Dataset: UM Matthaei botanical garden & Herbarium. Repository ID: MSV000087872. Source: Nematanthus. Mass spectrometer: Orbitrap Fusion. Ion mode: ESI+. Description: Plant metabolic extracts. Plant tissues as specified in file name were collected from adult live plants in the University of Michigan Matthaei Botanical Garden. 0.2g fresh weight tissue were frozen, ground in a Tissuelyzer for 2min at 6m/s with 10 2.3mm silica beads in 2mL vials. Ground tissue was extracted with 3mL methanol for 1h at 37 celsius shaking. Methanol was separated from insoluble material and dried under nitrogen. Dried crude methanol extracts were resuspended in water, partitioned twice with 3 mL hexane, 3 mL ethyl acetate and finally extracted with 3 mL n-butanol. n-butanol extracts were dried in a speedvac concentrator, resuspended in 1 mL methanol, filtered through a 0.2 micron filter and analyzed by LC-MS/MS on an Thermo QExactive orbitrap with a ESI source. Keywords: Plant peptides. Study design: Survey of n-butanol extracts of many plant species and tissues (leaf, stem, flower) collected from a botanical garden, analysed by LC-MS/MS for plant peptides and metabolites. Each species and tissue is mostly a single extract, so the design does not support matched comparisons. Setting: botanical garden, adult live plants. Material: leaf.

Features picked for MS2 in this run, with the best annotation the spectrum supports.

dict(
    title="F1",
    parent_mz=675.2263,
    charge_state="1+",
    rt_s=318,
    ions=[(163.0384, 3), (351.1005, 4), (426.1641, 7), (427.1727, 83, "C22H28NaO7+"), (589.2247, 8, "C28H38NaO12+ (loss of C3H2O3)"), (631.2358, 60, "C30H40NaO13+ (loss of CO2)"), (675.2254, 100, "precursor")]
)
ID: C31H40NaO15+; most likely C31H40O15 as [M+Na]+. No structure assigned. Class: Lignan glycosides.

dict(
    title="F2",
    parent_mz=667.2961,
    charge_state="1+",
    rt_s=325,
    ions=[(86.0973, 2), (93.0340, 3), (95.0858, 4, "C7H11+"), (97.0288, 75, "C5H5O2+"), (109.1014, 20, "C8H13+"), (119.0858, 14, "C9H11+"), (121.1009, 3), (133.1016, 4), (135.1168, 32, "C10H15+"), (137.0232, 4), (137.0959, 2), (163.0389, 100, "C9H7O3+"), (167.0338, 37, "C8H7O4+"), (175.0751, 12, "C11H11O2+"), (175.1482, 21, "C13H19+"), (185.0599, 4), (193.1586, 36, "C13H21O+"), (201.0544, 5, "C12H9O3+"), (203.0703, 8, "C12H11O3+"), (211.1691, 47, "C13H23O2+"), (213.0546, 7, "C13H9O3+"), (231.0649, 38, "C13H11O4+"), (259.0598, 8, "C14H11O5+"), (277.0706, 81, "C14H13O6+"), (295.0802, 13, "C14H15O7+"), (334.3006, 2), (403.3249, 2), (606.2988, 2)]
)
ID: Ion formula C33H47O14+; adduct and structure open.

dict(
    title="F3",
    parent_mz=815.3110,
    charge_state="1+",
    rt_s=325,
    ions=[(124.9377, 3), (167.0698, 11, "C9H11O3+"), (189.0521, 10, "C9H10NaO3+"), (215.0679, 6, "C11H12NaO3+"), (232.0704, 5, "C11H13NaO4+•"), (233.0790, 4, "C11H14NaO4+"), (311.0168, 3, "C14H8NaO7+"), (377.1229, 3, "C19H21O8+"), (391.9762, 3), (395.1362, 3), (404.9722, 2), (407.1311, 11, "C18H24NaO9+"), (413.1573, 9, "C21H26NaO7+"), (426.1666, 3), (427.1708, 14, "C31H23O2+"), (441.1539, 5, "C24H25O8+"), (443.1667, 15, "C22H28NaO8+"), (451.1700, 2), (589.1879, 4, "C27H34NaO13+"), (604.2128, 42), (605.2271, 5), (635.2430, 7), (637.2599, 8, "C33H42NaO11+ (loss of C6H10O6)"), (646.4923, 3), (720.1481, 3), (727.6507, 3), (741.3237, 3), (815.3087, 100, "precursor")]
)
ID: C39H52NaO17+; most likely C39H52O17 as [M+Na]+. No structure assigned.

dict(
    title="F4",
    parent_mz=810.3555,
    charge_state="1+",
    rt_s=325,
    ions=[(161.0596, 9, "C10H9O2+"), (167.0702, 100, "C9H11O3+"), (181.0858, 11, "C10H13O3+"), (193.0858, 21, "C11H13O3+"), (211.0963, 18, "C11H15O4+"), (223.0956, 3)]
)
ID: C39H56NO17+; most likely C39H52O17 as [M+NH4]+. No structure assigned. Class: Lignan glycosides.

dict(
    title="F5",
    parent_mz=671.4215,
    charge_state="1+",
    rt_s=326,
    ions=[(69.0705, 9, "C5H9+"), (81.0704, 22, "C6H9+"), (83.0860, 14, "C6H11+"), (85.0288, 5, "C4H5O2+"), (85.0653, 9, "C5H9O+"), (95.0859, 24, "C7H11+"), (97.1015, 15, "C7H13+"), (99.0808, 7, "C6H11O+"), (109.1014, 23, "C8H13+"), (111.1171, 18, "C8H15+"), (123.1170, 21, "C9H15+"), (125.1326, 10, "C9H17+"), (135.1166, 4, "C10H15+"), (137.1324, 14, "C10H17+"), (149.1323, 18, "C11H17+"), (151.1479, 12, "C11H19+"), (163.1480, 12, "C12H19+"), (165.1636, 9, "C12H21+"), (167.1431, 7, "C11H19O+"), (179.1792, 6, "C13H23+"), (193.1946, 7, "C14H25+"), (207.2103, 5, "C15H27+"), (219.2108, 6, "C16H27+"), (249.2576, 7, "C18H33+"), (275.2732, 21, "C20H35+"), (293.2836, 66, "C20H37O+"), (311.2941, 100, "C20H39O2+"), (329.3045, 36, "C20H41O3+")]
)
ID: Ion formula C32H63O14+; adduct and structure open.

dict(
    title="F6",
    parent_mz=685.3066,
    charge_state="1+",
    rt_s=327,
    ions=[(95.0860, 4), (97.0288, 100, "C5H5O2+"), (109.1014, 20, "C8H13+"), (119.0857, 17, "C9H11+"), (121.1008, 3), (123.0805, 2), (133.1012, 5, "C10H13+"), (135.1168, 35, "C10H15+"), (137.0962, 4), (149.1324, 2), (151.1482, 2), (175.1481, 25, "C13H19+"), (181.0494, 53, "C9H9O4+"), (193.1586, 42, "C13H21O+"), (211.0599, 88, "C10H11O5+"), (211.1691, 54, "C13H23O2+"), (221.0806, 6, "C12H13O4+"), (233.0804, 5, "C13H13O4+"), (249.0759, 11, "C13H13O5+"), (277.0704, 49, "C14H13O6+"), (295.0811, 11, "C14H15O7+"), (313.0914, 10, "C14H17O8+")]
)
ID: Ion formula C33H49O15+; adduct and structure open. Class: Tannins.

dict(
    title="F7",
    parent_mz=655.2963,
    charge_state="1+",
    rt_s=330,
    ions=[(95.0859, 4), (97.0288, 100, "C5H5O2+"), (109.1015, 19, "C8H13+"), (119.0857, 11, "C9H11+"), (133.1014, 4), (135.1169, 29, "C10H15+"), (137.0963, 2), (151.0390, 25, "C8H7O3+"), (151.1483, 2), (175.1482, 18, "C13H19+"), (181.0495, 12, "C9H9O4+"), (193.1587, 31, "C13H21O+"), (211.1692, 40, "C13H23O2+"), (247.0599, 34, "C13H11O5+"), (265.0704, 29, "C13H13O6+"), (283.0814, 7, "C13H15O7+")]
)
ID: Ion formula C32H47O14+; adduct and structure open. Class: Tannins.

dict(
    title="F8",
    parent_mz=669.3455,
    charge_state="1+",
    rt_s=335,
    ions=[(203.0532, 2), (489.2807, 10, "C26H42NaO7+ (loss of C6H12O6)"), (491.2972, 54, "C26H44NaO7+ (loss of C6H10O6)"), (651.3268, 2), (669.3447, 100, "precursor")]
)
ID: C32H54NaO13+; most likely C32H54O13 as [M+Na]+. No structure assigned. Class: Prenol lipids.
Possible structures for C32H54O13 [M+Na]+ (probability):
0.10 Lyciumoside VIII, C=CC(C)(CCC=C(C)CCC=C(C)C(O)CC=C(C)COC1OC(CO)C(O)C(O)C1O)OC1OC(CO)C(O)C(O)C1O
0.90 none of these

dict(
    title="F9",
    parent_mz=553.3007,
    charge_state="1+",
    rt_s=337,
    ions=[(81.0704, 42, "C6H9+"), (85.0289, 79, "C4H5O2+"), (95.0860, 24, "C7H11+"), (97.0288, 25, "C5H5O2+"), (105.0185, 47, "C3H5O4+"), (107.0859, 33, "C8H11+"), (109.0286, 45, "C6H5O2+"), (109.1015, 28, "C8H13+"), (119.0855, 33, "C9H11+"), (121.1013, 28, "C9H13+"), (127.0390, 95, "C6H7O3+"), (127.1118, 71, "C8H15O+"), (145.0495, 41, "C6H9O4+"), (145.1012, 26, "C11H13+"), (147.1168, 66, "C11H15+"), (153.1276, 22, "C10H17O+"), (159.0287, 38, "C6H7O5+"), (159.1168, 45, "C12H15+"), (161.1324, 33, "C12H17+"), (173.1324, 23, "C13H17+"), (199.1480, 25, "C15H19+"), (201.1636, 91, "C15H21+"), (203.1794, 24, "C15H23+"), (213.1636, 30, "C16H21+"), (215.1792, 44, "C16H23+"), (231.0495, 29, "C9H11O7+"), (269.2261, 50, "C20H29+"), (287.2367, 100, "C20H31O+")]
)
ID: Ion formula C29H45O10+; adduct and structure open.
Possible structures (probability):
0.05 C=CC1(C)CCC2C(=CCC3C(C)(COC4OC(COC(=O)CC(=O)O)C(O)C(O)C4O)C(O)CCC23C)C1 as [M+H]+ (in silico)
0.04 C=C1C(OC2OC(CO)C(O)C(O)C2O)CC2C(C)(C)C(O)CCC2(C)C1CCC(C)=CCOC(=O)CC(=O)O as [M+H-H2O]+
0.04 C=C1C(OC2OC(COC(=O)CC(=O)O)C(O)C(O)C2O)CC2C(C)(C)C(O)CCC2(C)C1CCC(C)=CCO as [M+H-H2O]+
0.87 none of these

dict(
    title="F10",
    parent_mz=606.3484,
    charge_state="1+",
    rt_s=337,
    ions=[(81.0704, 25, "C6H9+"), (85.0290, 32, "C4H5O2+"), (95.0860, 41, "C7H11+"), (97.0288, 18, "C5H5O2+"), (105.0184, 39, "C3H5O4+"), (107.0857, 20, "C8H11+"), (109.1015, 56, "C8H13+"), (119.0856, 23, "C9H11+"), (121.1013, 16, "C9H13+"), (123.1169, 18, "C9H15+"), (127.0391, 53, "C6H7O3+"), (127.1118, 100, "C8H15O+"), (133.1010, 44, "C10H13+"), (135.1166, 19, "C10H15+"), (137.1325, 14, "C10H17+"), (143.1068, 14, "C8H15O2+"), (145.0495, 26, "C6H9O4+"), (145.1012, 13, "C11H13+"), (147.1170, 50, "C11H15+"), (149.1326, 45, "C11H17+"), (159.1167, 18, "C12H15+"), (161.1323, 22, "C12H17+"), (201.1634, 35, "C15H21+"), (217.1950, 93, "C16H25+"), (231.0502, 17, "C9H11O7+"), (235.2054, 96, "C16H27O+"), (269.2266, 30, "C20H29+"), (287.2371, 18, "C20H31O+")]
)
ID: C29H52NO12+; most likely C29H48O12 as [M+NH4]+. No structure assigned. Class: Prenol lipids.

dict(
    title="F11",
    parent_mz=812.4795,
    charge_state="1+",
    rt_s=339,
    ions=[(71.0498, 33, "C4H7O+"), (85.0289, 64, "C4H5O2+"), (95.0860, 29, "C7H11+"), (109.1016, 14, "C8H13+"), (111.0446, 12, "C6H7O2+"), (119.0858, 12, "C9H11+"), (123.1170, 14, "C9H15+"), (129.0548, 49, "C6H9O3+"), (137.1326, 26, "C10H17+"), (141.0186, 18, "C6H5O4+"), (147.0654, 22, "C6H11O4+"), (149.1323, 12, "C11H17+"), (187.1483, 17, "C14H19+"), (189.1635, 14, "C14H21+"), (191.1792, 54, "C14H23+"), (201.1640, 23, "C15H21+"), (203.1429, 22, "C14H19O+"), (203.1794, 29, "C15H23+"), (205.1951, 34, "C15H25+"), (217.1588, 10, "C15H21O+"), (217.1944, 17, "C16H25+"), (247.1685, 13, "C16H23O2+"), (249.1485, 12, "C15H21O3+"), (391.3351, 25, "C29H43+"), (409.3462, 92, "C29H45O+"), (411.3619, 45, "C29H47O+"), (437.3412, 71, "C30H45O2+"), (455.3520, 100, "C30H47O3+")]
)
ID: C42H70NO14+; most likely C42H66O14 as [M+NH4]+. No structure assigned.

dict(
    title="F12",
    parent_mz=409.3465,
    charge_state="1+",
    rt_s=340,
    ions=[(81.0704, 4, "C6H9+"), (95.0860, 25, "C7H11+"), (107.0857, 4, "C8H11+"), (109.1015, 8, "C8H13+"), (121.1017, 5, "C9H13+"), (123.1172, 6, "C9H15+"), (135.1171, 7, "C10H15+"), (137.1323, 5, "C10H17+"), (149.1323, 10, "C11H17+"), (163.1478, 9, "C12H19+"), (175.1480, 6, "C13H19+"), (177.1635, 6, "C13H21+"), (187.1481, 35, "C14H19+"), (189.1639, 9, "C14H21+"), (191.1795, 18, "C14H23+"), (201.1637, 19, "C15H21+"), (203.1430, 25, "C14H19O+"), (203.1790, 10, "C15H23+"), (205.1586, 7, "C14H21O+"), (215.1796, 5, "C16H23+ (loss of C13H22O)"), (217.1948, 9, "C16H25+ (loss of C13H20O)"), (227.1795, 4, "C17H23+ (loss of C12H22O)"), (229.1591, 5, "C16H21O+ (loss of C13H24)"), (229.1941, 4, "C17H25+ (loss of C12H20O)"), (255.2112, 5, "C19H27+ (loss of C10H18O)"), (257.2275, 5), (391.3360, 22, "C29H43+ (loss of H2O)"), (409.3465, 100, "precursor")]
)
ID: Ion formula C29H45O+; adduct and structure open. Possibly formed in the source. Co-elutes with F11, which gives this ion as a fragment: possibly formed in the source.

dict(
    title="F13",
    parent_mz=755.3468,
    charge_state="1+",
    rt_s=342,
    ions=[(69.0703, 6, "C5H9+"), (201.7635, 6), (289.0513, 7), (440.7821, 6), (489.2821, 100, "C26H42NaO7+"), (491.2974, 59, "C26H44NaO7+"), (507.2920, 21, "C26H44NaO8+"), (531.2903, 11), (575.2830, 54, "C29H44NaO10+ (loss of C6H12O6)"), (593.2900, 8), (601.0444, 6), (711.3574, 27, "C34H56NaO14+ (loss of CO2)"), (755.3467, 75, "precursor")]
)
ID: C35H56NaO16+; most likely C35H56O16 as [M+Na]+. No structure assigned. Class: Prenol lipids.
Possible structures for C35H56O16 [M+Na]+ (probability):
0.39 C=CC(C)(CCC=C(C)CCC=C(C)C(O)CC=C(C)COC1OC(CO)C(O)C(O)C1O)OC1OC(COC(=O)CC(=O)O)C(O)C(O)C1O
0.61 none of these

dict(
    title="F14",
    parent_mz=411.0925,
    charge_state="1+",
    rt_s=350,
    ions=[(81.0341, 4, "C5H5O+"), (85.0290, 6, "C4H5O2+"), (97.0289, 4, "C5H5O2+"), (105.0187, 2), (109.0287, 13, "C6H5O2+"), (127.0391, 13, "C6H7O3+"), (129.0183, 6, "C5H5O4+"), (145.0282, 2), (147.0289, 4, "C5H7O5+"), (163.0389, 100, "C9H7O3+"), (411.0926, 3, "precursor")]
)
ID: Ion formula C18H19O11+; adduct and structure open.

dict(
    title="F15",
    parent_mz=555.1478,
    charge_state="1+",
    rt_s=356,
    ions=[(155.0102, 5), (163.0387, 3), (313.2734, 2), (336.7361, 2), (451.1375, 6), (469.1474, 31, "C23H26NaO9+ (loss of C3H2O3)"), (511.1579, 100, "C25H28NaO10+ (loss of CO2)"), (555.1475, 81, "precursor")]
)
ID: C26H28NaO12+; most likely C26H28O12 as [M+Na]+. No structure assigned.

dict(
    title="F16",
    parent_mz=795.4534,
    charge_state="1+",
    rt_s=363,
    ions=[(85.0289, 38, "C4H5O2+"), (95.0862, 25, "C7H11+"), (109.1013, 27, "C8H13+"), (119.0859, 17, "C9H11+"), (127.0389, 15, "C6H7O3+"), (145.0495, 26, "C6H9O4+"), (149.1324, 32, "C11H17+"), (161.1322, 19, "C12H17+"), (173.1327, 17, "C13H17+"), (175.1483, 35, "C13H19+"), (177.1636, 41, "C13H21+"), (187.1480, 33, "C14H19+"), (189.1638, 49, "C14H21+"), (199.1486, 14, "C15H19+"), (201.1637, 54, "C15H21+"), (203.1793, 42, "C15H23+"), (205.1587, 54, "C14H21O+"), (207.1745, 16, "C14H23O+"), (213.1642, 17, "C16H21+"), (215.1792, 19, "C16H23+"), (247.1695, 28, "C16H23O2+"), (327.2318, 14), (341.2489, 21), (389.3199, 24, "C29H41+"), (407.3307, 73, "C29H43O+"), (423.3282, 21), (435.3257, 100, "C30H43O2+"), (453.3362, 93, "C30H45O3+")]
)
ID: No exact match. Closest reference: (3beta,5xi,9xi)-3-{[2-O-(beta-D-Glucopyranosyl)-beta-D-glucopyranosyl]oxy}-23-hydroxyolean-12-en-28-oic acid, CC1(C)CCC2(C(=O)O)CCC3(C)C(=CCC4C5(C)CCC(OC6OC(CO)C(O)C(O)C6OC6OC(CO)C(O)C(O)C6O)C(C)(CO)C5CCC43C)C2C1 ([M+H]+ 797.4682), shifted by -2.0157 (-H2). Ion C42H67O14+, neutral C42H66O14. The link is tentative.

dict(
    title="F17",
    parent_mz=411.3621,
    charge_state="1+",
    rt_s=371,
    ions=[(81.0704, 8, "C6H9+"), (95.0859, 25, "C7H11+"), (107.0859, 11, "C8H11+"), (109.1015, 13, "C8H13+"), (121.1014, 12, "C9H13+"), (123.1171, 7, "C9H15+"), (133.1012, 5, "C10H13+"), (135.1168, 10, "C10H15+"), (147.1165, 5, "C11H15+"), (149.1324, 22, "C11H17+"), (161.1325, 9, "C12H17+"), (163.1481, 59, "C12H19+"), (175.1481, 14, "C13H19+"), (177.1636, 27, "C13H21+"), (179.1429, 5), (187.1481, 11, "C14H19+"), (189.1637, 24, "C14H21+"), (191.1794, 20, "C14H23+"), (201.1638, 5, "C15H21+"), (203.1794, 44, "C15H23+"), (205.1947, 7, "C15H25+"), (207.1739, 5, "C14H23O+"), (215.1792, 5, "C16H23+ (loss of C13H24O)"), (217.1950, 7, "C16H25+ (loss of C13H22O)"), (231.2106, 21, "C17H27+ (loss of C12H20O)"), (233.1899, 5, "C16H25O+ (loss of C13H22)"), (393.3514, 12, "C29H45+ (loss of H2O)"), (411.3618, 100, "precursor")]
)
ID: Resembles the [M+H-H2O]+ spectrum of Oleanolic acid (CC1(C)CCC2(C(=O)O)CCC3(C)C(=CCC4C5(C)CCC(O)C(C)(C)C5CCC43C)C2C1, m/z 439.3571); the precursor differs by -CO. That gives C29H47O+. The formula is firmer than the structure.

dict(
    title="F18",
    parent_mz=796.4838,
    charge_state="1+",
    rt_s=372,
    ions=[(71.0498, 20), (85.0289, 38, "C4H5O2+"), (95.0859, 11, "C7H11+"), (109.1016, 9, "C8H13+"), (111.0444, 6, "C6H7O2+"), (123.1170, 7, "C9H15+"), (129.0547, 28, "C6H9O3+"), (135.1167, 7, "C10H15+"), (137.1325, 7, "C10H17+"), (141.0177, 6, "C6H5O4+"), (147.0650, 14, "C6H11O4+"), (149.1327, 12, "C11H17+"), (177.1632, 7, "C13H21+"), (189.1639, 13, "C14H21+"), (191.1793, 53, "C14H23+"), (201.1637, 18, "C15H21+"), (203.1793, 36, "C15H23+"), (205.1950, 43, "C15H25+"), (217.1944, 10, "C16H25+"), (235.1682, 9, "C15H23O2+"), (247.1690, 33, "C16H23O2+"), (249.1845, 9, "C16H25O2+"), (261.1847, 13, "C17H25O2+"), (287.0757, 6), (289.2169, 6), (305.0865, 7, "C12H17O9+"), (393.3514, 17, "C29H45+"), (439.3568, 100, "C30H47O2+")]
)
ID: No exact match. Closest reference: Zingibroside R1, CC1(C)CCC2(C(=O)O)CCC3(C)C(=CCC4C5(C)CCC(OC6OC(C(=O)O)C(O)C(O)C6OC6OC(CO)C(O)C(O)C6O)C(C)(C)C5CCC43C)C2C1 ([M+NH4]+ 812.4791), shifted by -15.9949 (-O). Ion C42H70NO13+, neutral C42H66O13. Probably one oxygen fewer (a deoxy form); the site is not known. The scaffold is a hypothesis.

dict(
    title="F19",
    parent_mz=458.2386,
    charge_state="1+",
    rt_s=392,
    ions=[(69.0705, 4), (81.0705, 4), (85.0288, 2), (95.0858, 8, "C7H11+"), (105.0702, 12, "C8H9+"), (107.0858, 18, "C8H11+"), (119.0857, 100, "C9H11+"), (127.0390, 3), (133.1013, 6, "C10H13+"), (145.0496, 3), (175.1481, 57, "C13H19+")]
)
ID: C22H36NO9+; most likely C22H32O9 as [M+NH4]+. No structure assigned.

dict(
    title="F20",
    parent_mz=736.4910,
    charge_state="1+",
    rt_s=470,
    ions=[(67.0549, 10, "C5H7+"), (74.0970, 8, "C4H12N+"), (79.0547, 7, "C6H7+"), (81.0704, 11, "C6H9+"), (91.0545, 3), (93.0703, 12, "C7H9+"), (95.0860, 13, "C7H11+"), (105.0700, 4), (107.0858, 8, "C8H11+"), (109.1014, 6, "C8H13+"), (119.0856, 5, "C9H11+"), (121.1013, 15, "C9H13+"), (131.0858, 4), (133.1010, 6, "C10H13+"), (135.1167, 10, "C10H15+"), (147.1168, 4), (149.1323, 4, "C11H17+"), (161.1326, 4), (173.1322, 3), (184.0732, 7, "C5H15NO4P+"), (236.1479, 3), (261.2215, 5, "C18H29O+"), (304.2632, 34, "C20H34NO+"), (307.2264, 12, "C19H31O3+"), (335.2577, 20, "C21H35O3+"), (472.3640, 6), (500.3954, 3), (595.4717, 100, "C39H63O4+ (loss of C2H8NO4P)")]
)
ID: Ion formula C41H71NO8P+; adduct and structure open. Class: Glycerophospholipids.
